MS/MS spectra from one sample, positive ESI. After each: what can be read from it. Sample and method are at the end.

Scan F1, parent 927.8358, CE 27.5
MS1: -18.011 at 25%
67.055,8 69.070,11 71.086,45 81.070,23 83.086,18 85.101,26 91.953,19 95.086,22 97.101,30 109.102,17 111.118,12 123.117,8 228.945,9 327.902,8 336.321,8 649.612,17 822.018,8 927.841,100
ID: Best ion formula, uncertain: C58H112NaO6+. RT = 1330 s.
Annotated peaks: 927.841 C58H112NaO6+ precursor; 123.117 C9H15+; 111.118 C8H15+; 109.102 C8H13+; 97.101 C7H13+; 95.086 C7H11+; 85.101 C6H13+; 83.086 C6H11+; 81.070 C6H9+; 71.086 C5H11+; 69.070 C5H9+; 67.055 C5H7+

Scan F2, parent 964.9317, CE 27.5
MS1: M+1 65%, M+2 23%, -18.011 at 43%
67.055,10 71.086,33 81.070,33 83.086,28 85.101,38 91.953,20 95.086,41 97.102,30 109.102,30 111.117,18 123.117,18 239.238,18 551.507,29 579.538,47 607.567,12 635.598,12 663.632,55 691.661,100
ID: triacylglycerol; TG 58:0; C61H118O6; [M+NH4]+. RT = 1355 s.
Annotated peaks: 691.661 C45H87O4+; 663.632 C43H83O4+; 635.598 C41H79O4+; 607.567 C39H75O4+; 579.538 C37H71O4+; 551.507 C35H67O4+; 239.238 C16H31O+; 123.117 C9H15+; 111.117 C8H15+; 109.102 C8H13+; 97.102 C7H13+; 95.086 C7H11+; 85.101 C6H13+; 83.086 C6H11+; 81.070 C6H9+; 71.086 C5H11+; 67.055 C5H7+

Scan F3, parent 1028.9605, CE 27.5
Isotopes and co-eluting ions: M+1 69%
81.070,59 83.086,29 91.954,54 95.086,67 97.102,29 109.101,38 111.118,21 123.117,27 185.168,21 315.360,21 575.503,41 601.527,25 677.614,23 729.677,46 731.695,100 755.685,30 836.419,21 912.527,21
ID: Ion formula C66H126NO6+; adduct and structure open. RT = 1344 s.
Annotated peaks: 755.685 C49H89NO4+•; 731.695 C48H91O4+; 729.677 C48H89O4+; 677.614 C43H81O5+; 575.503 C37H67O4+; 123.117 C9H15+; 111.118 C8H15+; 109.101 C8H13+; 97.102 C7H13+; 95.086 C7H11+; 83.086 C6H11+; 81.070 C6H9+

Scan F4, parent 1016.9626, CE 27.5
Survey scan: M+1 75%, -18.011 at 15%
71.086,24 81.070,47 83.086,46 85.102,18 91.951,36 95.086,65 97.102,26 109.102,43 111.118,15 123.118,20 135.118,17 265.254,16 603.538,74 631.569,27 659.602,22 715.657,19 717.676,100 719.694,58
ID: Level 3: TG 62:2 | C65H122O6 | [M+NH4]+. Only the total of carbons and double bonds is known. RT = 1352 s.
Annotated peaks: 719.694 C47H91O4+; 717.676 C47H89O4+; 715.657 C47H87O4+; 659.602 C43H79O4+; 631.569 C41H75O4+; 603.538 C39H71O4+; 265.254 C18H33O+; 135.118 C10H15+; 123.118 C9H15+; 111.118 C8H15+; 109.102 C8H13+; 97.102 C7H13+; 95.086 C7H11+; 85.102 C6H13+; 83.086 C6H11+; 81.070 C6H9+; 71.086 C5H11+

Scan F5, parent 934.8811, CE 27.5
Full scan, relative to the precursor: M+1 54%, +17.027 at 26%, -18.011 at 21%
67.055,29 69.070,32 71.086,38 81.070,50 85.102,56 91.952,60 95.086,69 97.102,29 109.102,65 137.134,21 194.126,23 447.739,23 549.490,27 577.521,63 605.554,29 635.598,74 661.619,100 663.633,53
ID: [M+NH4]+ of TG 56:1, C59H112O6 (rule-based lipid annotation). RT = 1329 s.
Annotated peaks: 663.633 C43H83O4+; 661.619 C43H81O4+; 635.598 C41H79O4+; 605.554 C39H73O4+; 577.521 C37H69O4+; 549.490 C35H65O4+; 137.134 C10H17+; 109.102 C8H13+; 97.102 C7H13+; 95.086 C7H11+; 85.102 C6H13+; 81.070 C6H9+; 71.086 C5H11+; 69.070 C5H9+; 67.055 C5H7+

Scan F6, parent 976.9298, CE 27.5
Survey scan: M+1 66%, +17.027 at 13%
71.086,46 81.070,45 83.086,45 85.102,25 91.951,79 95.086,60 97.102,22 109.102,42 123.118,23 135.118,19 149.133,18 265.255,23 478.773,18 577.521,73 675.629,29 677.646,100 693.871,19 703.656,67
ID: Level 3: TG 59:1 | C62H118O6 | [M+NH4]+. RT = 1349 s.
Annotated peaks: 677.646 C44H85O4+; 675.629 C44H83O4+; 577.521 C37H69O4+; 265.255 C18H33O+; 149.133 C11H17+; 135.118 C10H15+; 123.118 C9H15+; 109.102 C8H13+; 97.102 C7H13+; 95.086 C7H11+; 85.102 C6H13+; 83.086 C6H11+; 81.070 C6H9+; 71.086 C5H11+

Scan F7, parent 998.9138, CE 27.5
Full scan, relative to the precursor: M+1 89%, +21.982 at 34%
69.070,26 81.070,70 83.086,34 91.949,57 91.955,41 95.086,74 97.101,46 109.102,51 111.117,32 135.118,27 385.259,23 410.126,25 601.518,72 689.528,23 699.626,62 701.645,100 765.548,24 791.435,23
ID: [M+NH4]+ of TG 61:4, C64H116O6 (rule-based lipid annotation). RT = 1310 s.
Annotated peaks: 701.645 C46H85O4+; 699.626 C46H83O4+; 601.518 C39H69O4+; 385.259 C21H37O6+; 135.118 C10H15+; 111.117 C8H15+; 109.102 C8H13+; 97.101 C7H13+; 95.086 C7H11+; 83.086 C6H11+; 81.070 C6H9+; 69.070 C5H9+

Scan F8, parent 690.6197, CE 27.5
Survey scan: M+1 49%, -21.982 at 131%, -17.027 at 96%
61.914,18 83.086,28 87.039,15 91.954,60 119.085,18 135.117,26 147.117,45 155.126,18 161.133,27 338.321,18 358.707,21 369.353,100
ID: Lipid CE 20:4 (C47H76O2, [M+NH4]+); chains and positions are not fixed. RT = 1330 s.
Annotated peaks: 369.353 C27H45+; 161.133 C12H17+; 147.117 C11H15+; 135.117 C10H15+; 119.085 C9H11+; 83.086 C6H11+

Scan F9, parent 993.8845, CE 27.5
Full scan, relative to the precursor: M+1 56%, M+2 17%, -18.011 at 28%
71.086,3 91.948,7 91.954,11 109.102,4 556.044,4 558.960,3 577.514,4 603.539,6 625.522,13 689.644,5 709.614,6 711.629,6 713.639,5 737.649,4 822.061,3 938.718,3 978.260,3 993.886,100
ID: Best ion formula, uncertain: C63H118NaO6+. RT = 1335 s.
Annotated peaks: 993.886 C63H118NaO6+ precursor; 737.649 C47H86NaO4+; 713.639 C45H86NaO4+; 709.614 C45H82NaO4+; 625.522 C39H70NaO4+; 603.539 C39H71O4+; 109.102 C8H13+; 71.086 C5H11+

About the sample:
Organism: Mus musculus
MS platform: Thermo Q Exactive Orbitrap
Sample metadata: medium: control diet; treatment: vehicle; material: blood plasma; sample source: Plasma; diet: ctrl; chromatography: Reversed phase; Thermo Acclaim C30 (150 x 2.1mm,3um)
Data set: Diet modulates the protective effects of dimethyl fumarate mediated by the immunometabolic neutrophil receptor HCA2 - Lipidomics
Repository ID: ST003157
